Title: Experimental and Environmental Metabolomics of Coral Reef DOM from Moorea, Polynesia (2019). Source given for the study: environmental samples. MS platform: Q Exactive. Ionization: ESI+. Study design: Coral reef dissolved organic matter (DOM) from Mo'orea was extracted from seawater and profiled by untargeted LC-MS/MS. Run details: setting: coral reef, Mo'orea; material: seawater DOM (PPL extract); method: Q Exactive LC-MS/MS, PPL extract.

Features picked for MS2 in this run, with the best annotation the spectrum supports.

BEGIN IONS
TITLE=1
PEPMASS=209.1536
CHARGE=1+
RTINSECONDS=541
79.0544 9 C6H7+
81.0700 33 C6H9+
85.0649 21 C5H9O+
91.0542 8 C7H7+
93.0699 18 C7H9+
95.0855 81 C7H11+
97.0648 23 C6H9O+
99.0804 8 C6H11O+
105.0699 35 C8H9+
107.0855 100 C8H11+
109.0648 9 C7H9O+
109.1012 10 C8H13+
111.0804 6 C7H11O+ loss of C6H10O
119.0855 8 C9H11+ loss of C4H10O2
121.0648 4 C8H9O+ loss of C5H12O
121.1011 17 C9H13+ loss of C4H8O2
123.0804 8 C8H11O+ loss of C5H10O
123.1168 5 C9H15+ loss of C4H6O2
125.0961 8 C8H13O+ loss of C5H8O
131.0855 31 C10H11+ loss of C3H10O2
133.1011 82 C10H13+ loss of C3H8O2
135.0804 14 C9H11O+ loss of C4H10O
135.1167 8 C10H15+ loss of C3H6O2
139.1117 5 C9H15O+ loss of C4H6O
145.1012 12 C11H13+ loss of C2H8O2
147.1168 14 C11H15+ loss of C2H6O2
149.0962 7 C10H13O+ loss of C3H8O
149.1325 17 C11H17+ loss of C2H4O2
151.1117 33 C10H15O+ loss of C3H6O
153.0910 6 C9H13O2+ loss of C4H8
163.1481 16 C12H19+ loss of CH2O2
173.1325 50 C13H17+ loss of 2 H2O
191.1430 27 C13H19O+ loss of H2O
209.1534 26 C13H21O2+ precursor
END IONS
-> Composition C13H21O2+; not identified further. Estimated probability 1.00.

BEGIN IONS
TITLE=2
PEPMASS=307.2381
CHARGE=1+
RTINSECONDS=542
261.2326 25 C17H29N2+ loss of CH2O2
289.2274 100 C18H29N2O+ loss of H2O
307.2380 55 C18H31N2O2+ precursor
END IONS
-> Composition C18H31N2O2+; not identified further. Estimated probability 0.99.

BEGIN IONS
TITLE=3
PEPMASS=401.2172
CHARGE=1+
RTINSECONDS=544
83.0493 11 C5H7O+
101.0598 39 C5H9O2+
111.0441 75 C6H7O2+
129.0546 78 C6H9O3+
147.0652 43 C6H11O4+
183.1016 32 C10H15O3+
201.1121 100 C10H17O4+
255.1585 7 C14H23O4+
END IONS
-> Composition C20H33O8+; not identified further. Class: Carboxylic acids and derivatives. Estimated probability 1.00.

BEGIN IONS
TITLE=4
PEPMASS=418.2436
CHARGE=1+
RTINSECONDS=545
83.0492 5 C5H7O+
101.0597 21 C5H9O2+
111.0441 46 C6H7O2+
129.0546 53 C6H9O3+
147.0652 29 C6H11O4+
183.1016 25 C10H15O3+
201.1121 100 C10H17O4+
255.1591 5 C14H23O4+
329.1597 11
401.2173 27 C20H33O8+ loss of NH3
END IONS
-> C20H32O8, [M+NH4]+: (AA-BD)2 cylic or an isomer (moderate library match). O=C1CCCCC(=O)OCCCCOC(=O)CCCCC(=O)OCCCCO1

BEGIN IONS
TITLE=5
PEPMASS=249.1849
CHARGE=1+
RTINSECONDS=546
81.0700 6 C6H9+
83.0856 2 C6H11+
85.0648 2 C5H9O+
93.0698 3 C7H9+
95.0854 12 C7H11+
105.0698 2 C8H9+
107.0854 14 C8H11+
109.1011 6 C8H13+
119.0854 7 C9H11+
121.1010 10 C9H13+
123.1167 4 C9H15+
133.1010 22 C10H13+
135.1166 5 C10H15+
137.1323 2 C10H17+
145.1010 2 C11H13+
147.1167 25 C11H15+
149.1324 7 C11H17+
151.1116 2 C10H15O+ loss of C6H10O
161.1324 16 C12H17+ loss of C4H8O2
163.1480 27 C12H19+ loss of C4H6O2
165.1273 8 C11H17O+ loss of C5H8O
171.1167 2 C13H15+ loss of C3H10O2
173.1324 4 C13H17+ loss of C3H8O2
175.0576 3
177.1636 15 C13H21+ loss of C3H4O2
179.1430 3 C12H19O+ loss of C4H6O
179.1791 2 C13H23+ loss of C3H2O2
189.0733 2
189.1636 31 C14H21+ loss of C2H4O2
191.1429 3 C13H19O+ loss of C3H6O
203.1793 28 C15H23+ loss of CH2O2
207.1742 8 C14H23O+ loss of C2H2O
213.1636 12 C16H21+ loss of 2 H2O
221.1899 20 C15H25O+ loss of CO
231.1742 10 C16H23O+ loss of H2O
249.1847 100 C16H25O2+ precursor
END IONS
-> Composition C16H25O2+; not identified further. Estimated probability 1.00.

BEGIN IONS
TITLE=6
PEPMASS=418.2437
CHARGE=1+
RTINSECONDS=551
83.0493 5 C5H7O+
101.0598 22 C5H9O2+
111.0441 48 C6H7O2+
129.0547 55 C6H9O3+
147.0652 29 C6H11O4+
183.1017 26 C10H15O3+
201.1122 100 C10H17O4+
255.1592 6 C14H23O4+
329.1598 11
401.2174 25 C20H33O8+ loss of NH3
END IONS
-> Level 3: C20H32O8 | [M+NH4]+ | (AA-BD)2 cylic or isomer | O=C1CCCCC(=O)OCCCCOC(=O)CCCCC(=O)OCCCCO1

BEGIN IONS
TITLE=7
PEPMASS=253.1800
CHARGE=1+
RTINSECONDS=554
81.0700 14 C6H9+
85.0649 6 C5H9O+
91.0542 6 C7H7+
93.0699 10 C7H9+
95.0491 7 C6H7O+
95.0856 15 C7H11+
105.0699 8 C8H9+
107.0856 17 C8H11+
109.0648 8 C7H9O+
109.1012 16 C8H13+
111.0804 5 C7H11O+
119.0856 21 C9H11+
121.1012 24 C9H13+
123.0805 5 C8H11O+
123.1168 6 C9H15+
125.0961 18 C8H13O+
127.0753 11 C7H11O2+
133.1012 14 C10H13+
135.1168 8 C10H15+
137.0962 7 C9H13O+
147.1169 12 C11H15+
149.1326 6 C11H17+
151.1118 41 C10H15O+
153.0911 30 C9H13O2+
159.1168 9 C12H15+ loss of C3H10O3
161.1325 6 C12H17+ loss of C3H8O3
163.1481 5 C12H19+ loss of C3H6O3
175.1482 11 C13H19+ loss of C2H6O3
177.1275 6 C12H17O+ loss of C3H8O2
179.1067 8 C11H15O2+ loss of C4H10O
189.1638 9 C14H21+ loss of CH2O2 + H2O
199.1481 7 C15H19+ loss of 3 H2O
203.1796 17
207.1744 100 C14H23O+ loss of CH2O2
217.1589 10 C15H21O+ loss of 2 H2O
235.1694 42 C15H23O2+ loss of H2O
END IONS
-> Ion C15H25O3+, likely [M+H]+ of C15H24O3; structure open. Estimated probability 0.84.

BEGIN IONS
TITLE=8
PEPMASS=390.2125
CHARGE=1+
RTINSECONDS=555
83.0493 10 C5H7O+
93.0700 4 C7H9+
95.0856 5 C7H11+
101.0598 14 C5H9O2+
111.0441 43 C6H7O2+
129.0547 19 C6H9O3+
147.0652 4 C6H11O4+
155.0704 6 C8H11O3+
169.0862 15 C9H13O3+
173.0811 14 C8H13O4+
187.0966 82 C9H15O4+
227.1277 12 C12H19O4+
245.1377 7 C12H21O5+
373.1861 100 C18H29O8+ loss of NH3
END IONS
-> Composition C18H32NO8+; not identified further. Class: Carboxylic acids and derivatives. Estimated probability 1.00.

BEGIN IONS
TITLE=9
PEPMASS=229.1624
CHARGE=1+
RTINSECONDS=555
77.0058 5 C2H5OS+
79.0544 1 C6H7+
81.0701 8 C6H9+
83.0857 7 C6H11+
87.0264 1 C4H7S+
91.0213 4 C3H7OS+
93.0699 1 C7H9+
95.0856 11 C7H11+
97.1012 8 C7H13+
105.0371 3 C4H9OS+
107.0856 1 C8H11+
109.1013 15 C8H13+
111.1169 2 C8H15+
113.0597 3
119.0526 2 C5H11OS+
119.0857 1 C9H11+
121.1013 1 C9H13+
123.1169 12 C9H15+
125.1326 1 C9H17+
133.0682 1 C6H13OS+ loss of C7H12
135.1166 1 C10H15+ loss of C3H10OS
137.1326 2 C10H17+ loss of C3H8OS
145.0680 1 C7H13OS+ loss of C6H12
155.0876 1
159.0829 1
159.1171 1
169.1026 1
173.0982 1
177.1636 1 C13H21+ loss of H4OS
179.1795 5 C13H23+ loss of H2OS
183.1169 1
187.1120 1
201.1273 1
211.1120 3
211.1514 1 C13H23S+ loss of H2O
229.1621 100 C13H25OS+ precursor
END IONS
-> Ion C13H25OS+, likely [M+H]+ of C13H24OS; structure open. Estimated probability 0.90.

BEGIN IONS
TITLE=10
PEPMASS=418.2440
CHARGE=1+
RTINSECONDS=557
83.0493 5 C5H7O+
101.0598 21 C5H9O2+
111.0441 47 C6H7O2+
129.0546 52 C6H9O3+
147.0652 29 C6H11O4+
183.1017 25 C10H15O3+
201.1122 100 C10H17O4+
255.1591 6 C14H23O4+
329.1596 11
401.2174 26 C20H33O8+ loss of NH3
END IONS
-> Level 3: C20H32O8 | [M+NH4]+ | (AA-BD)2 cylic or isomer | O=C1CCCCC(=O)OCCCCOC(=O)CCCCC(=O)OCCCCO1

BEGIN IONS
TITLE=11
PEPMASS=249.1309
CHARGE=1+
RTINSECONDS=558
81.0700 3 C6H9+
83.0856 3 C6H11+
95.0855 5 C7H11+
107.0855 6 C8H11+
109.1012 3 C8H13+
111.0440 4
119.0855 5 C9H11+
121.1011 5 C9H13+
133.1011 12 C10H13+
135.1168 3 C10H15+
147.0263 3 C9H7S+
147.1168 11 C11H15+
149.0419 3 C9H9S+
157.0497 4
161.0420 17 C10H9S+ loss of C5H12O
161.0960 11 C11H13O+ loss of C4H8S
161.1325 12 C12H17+ loss of C3H4OS
163.0576 4 C10H11S+ loss of C5H10O
163.1481 7 C12H19+ loss of C3H2OS
171.1169 3 C13H15+ loss of C2H6OS
173.1325 4 C13H17+ loss of C2H4OS
175.0576 46 C11H11S+ loss of C4H10O
175.1115 5 C12H15O+ loss of C3H6S
177.1638 4 C13H21+ loss of C2OS
189.0733 32 C12H13S+ loss of C3H8O
189.1275 4 C13H17O+ loss of C2H4S
189.1637 10 C14H21+ loss of COS
203.0889 8 C13H15S+ loss of C2H6O
203.1431 3 C14H19O+ loss of CH2S
203.1794 11
213.1637 7
221.1900 5
231.1198 4 C15H19S+ loss of H2O
231.1382 3
231.1743 35
249.1306 100 C15H21OS+ precursor
END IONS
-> Composition C15H21OS+; not identified further. Estimated probability 0.91.

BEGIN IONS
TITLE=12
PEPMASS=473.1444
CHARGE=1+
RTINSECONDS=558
149.0234 90 C8H5O3+
175.0391 8 C10H7O3+
193.0496 74 C10H9O4+
237.0759 12 C12H13O5+
281.1021 31 C14H17O6+
297.0401 4 C16H9O6+
341.0660 18 C18H13O7+
359.0764 6 C18H15O8+
385.0922 35 C20H17O8+ loss of C4H8O2
429.1184 52 C22H21O9+ loss of C2H4O
473.1448 100 C24H25O10+ precursor
END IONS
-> Composition C24H25O10+; not identified further. Class: Carboxylic acids and derivatives. Estimated probability 1.00.

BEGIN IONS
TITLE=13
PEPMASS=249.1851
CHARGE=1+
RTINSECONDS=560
95.0855 10 C7H11+
99.0805 6 C6H11O+
107.0855 9 C8H11+
109.1012 7 C8H13+
111.0440 7 C6H7O2+
119.0855 12 C9H11+
121.1012 9 C9H13+
123.1168 6 C9H15+
133.1012 26 C10H13+
147.1168 19 C11H15+
157.0497 7
157.1012 6
161.0420 27
161.0960 24 C11H13O+ loss of C5H12O
161.1325 25 C12H17+ loss of C4H8O2
163.0576 7
163.1117 6 C11H15O+ loss of C5H10O
163.1481 10 C12H19+ loss of C4H6O2
171.1170 7 C13H15+ loss of C3H10O2
173.1325 8 C13H17+ loss of C3H8O2
175.0576 85
175.1115 11 C12H15O+ loss of C4H10O
189.0733 78
189.1275 9 C13H17O+ loss of C3H8O
189.1637 19 C14H21+ loss of C2H4O2
191.1430 7 C13H19O+ loss of C3H6O
203.0889 16
203.1430 7 C14H19O+ loss of C2H6O
203.1794 22 C15H23+ loss of CH2O2
207.1744 7 C14H23O+ loss of C2H2O
213.1637 13 C16H21+ loss of 2 H2O
216.0967 7
221.1900 7 C15H25O+ loss of CO
231.1198 12
231.1744 99 C16H23O+ loss of H2O
249.1847 100 C16H25O2+ precursor
END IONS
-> Composition C16H25O2+; not identified further. Estimated probability 1.00.

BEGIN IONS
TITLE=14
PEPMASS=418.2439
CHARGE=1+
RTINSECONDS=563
83.0493 5 C5H7O+
101.0598 21 C5H9O2+
111.0441 48 C6H7O2+
129.0546 54 C6H9O3+
147.0652 29 C6H11O4+
183.1017 27 C10H15O3+
201.1122 100 C10H17O4+
255.1590 6 C14H23O4+
329.1596 11
401.2174 26 C20H33O8+ loss of NH3
END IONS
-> Level 3: C20H32O8 | [M+NH4]+ | (AA-BD)2 cylic or isomer | O=C1CCCCC(=O)OCCCCOC(=O)CCCCC(=O)OCCCCO1

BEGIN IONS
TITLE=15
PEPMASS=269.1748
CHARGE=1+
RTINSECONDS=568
81.0700 23 C6H9+
83.0857 14 C6H11+
85.1013 21 C6H13+
93.0699 24 C7H9+
95.0856 100 C7H11+
107.0856 48 C8H11+
109.1012 98 C8H13+
121.1012 65 C9H13+
123.0805 17 C8H11O+
123.1168 72 C9H15+
125.0962 13 C8H13O+
133.1012 14 C10H13+
135.0805 28 C9H11O+
135.1168 28 C10H15+
137.0962 32 C9H13O+
139.0754 27 C8H11O2+
149.0962 40 C10H13O+
149.1325 13 C11H17+
151.1482 29 C11H19+
153.0911 37 C9H13O2+
161.1325 14 C12H17+
163.1482 58 C12H19+
165.1639 66 C12H21+
173.1326 14 C13H17+ loss of C2H8O4
177.0911 29
181.0861 27 C10H13O3+ loss of C5H12O
181.1586 14 C12H21O+ loss of C3H4O3
187.1481 17 C14H19+ loss of CH6O4
191.1431 17 C13H19O+ loss of C2H6O3
195.1016 53 C11H15O3+ loss of C4H10O
205.1588 32 C14H21O+ loss of CH2O2 + H2O
207.1378 13 C13H19O2+ loss of C2H6O2
209.1535 49 C13H21O2+ loss of C2H4O2
233.1537 33 C15H21O2+ loss of 2 H2O
251.1644 63 C15H23O3+ loss of H2O
269.1751 61 C15H25O4+ precursor
END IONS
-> Composition C15H25O4+; not identified further. Estimated probability 1.00.

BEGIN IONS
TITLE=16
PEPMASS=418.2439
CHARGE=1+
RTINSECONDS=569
83.0493 5 C5H7O+
101.0598 20 C5H9O2+
111.0441 47 C6H7O2+
129.0547 52 C6H9O3+
147.0652 28 C6H11O4+
183.1017 26 C10H15O3+
201.1122 100 C10H17O4+
255.1591 6 C14H23O4+
329.1596 10 C16H25O7+ loss of C4H11NO
401.2173 26 C20H33O8+ loss of NH3
END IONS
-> Composition C20H36NO8+; not identified further. Estimated probability 1.00.

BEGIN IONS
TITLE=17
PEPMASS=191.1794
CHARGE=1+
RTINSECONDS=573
83.0857 16 C6H11+
91.0543 6 C7H7+
93.0700 12 C7H9+ loss of C7H14
95.0856 5 C7H11+ loss of C7H12
105.0699 5 C8H9+ loss of C6H14
107.0856 26 C8H11+ loss of C6H12
109.1013 6 C8H13+ loss of C6H10
119.0856 12 C9H11+ loss of C5H12
121.1012 30 C9H13+ loss of C5H10
133.1012 4 C10H13+ loss of C4H10
135.1168 100 C10H15+ loss of C4H8
145.1012 5
149.1326 11 C11H17+ loss of C3H6
173.0962 5
191.1794 30 C14H23+ precursor
END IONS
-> Composition C14H23+; not identified further. Estimated probability 1.00.

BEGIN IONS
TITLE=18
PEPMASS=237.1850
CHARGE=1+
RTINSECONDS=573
81.0700 20 C6H9+
89.0598 71
90.0630 27
93.0699 18 C7H9+
95.0855 20 C7H11+
99.0441 15 C5H7O2+
105.0699 16 C8H9+
107.0703 75
107.0854 23 C8H11+
108.0736 38
109.0648 10 C7H9O+
109.1012 19 C8H13+
119.0855 21 C9H11+
121.1011 27 C9H13+
125.0960 11 C8H13O+
127.1117 16 C8H15O+
133.1012 19 C10H13+
135.1168 12 C10H15+
145.1012 24
147.1168 29 C11H15+ loss of C4H10O2
149.0420 12
149.0962 15 C10H13O+ loss of C5H12O
149.1325 46 C11H17+ loss of C4H8O2
151.1117 23 C10H15O+ loss of C5H10O
159.1169 22 C12H15+ loss of C3H10O2
161.1325 26 C12H17+ loss of C3H8O2
163.0577 11
167.1431 16 C11H19O+ loss of C4H6O
173.1325 16 C13H17+ loss of C2H8O2
177.0909 16
177.1273 14 C12H17O+ loss of C3H8O
179.1430 100 C12H19O+ loss of C3H6O
201.1638 26 C15H21+ loss of 2 H2O
219.1400 14
219.1743 54 C15H23O+ loss of H2O
237.1848 54 C15H25O2+ precursor
END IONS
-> Ion C15H25O2+, likely [M+H]+ of C15H24O2; structure open. Estimated probability 0.94.
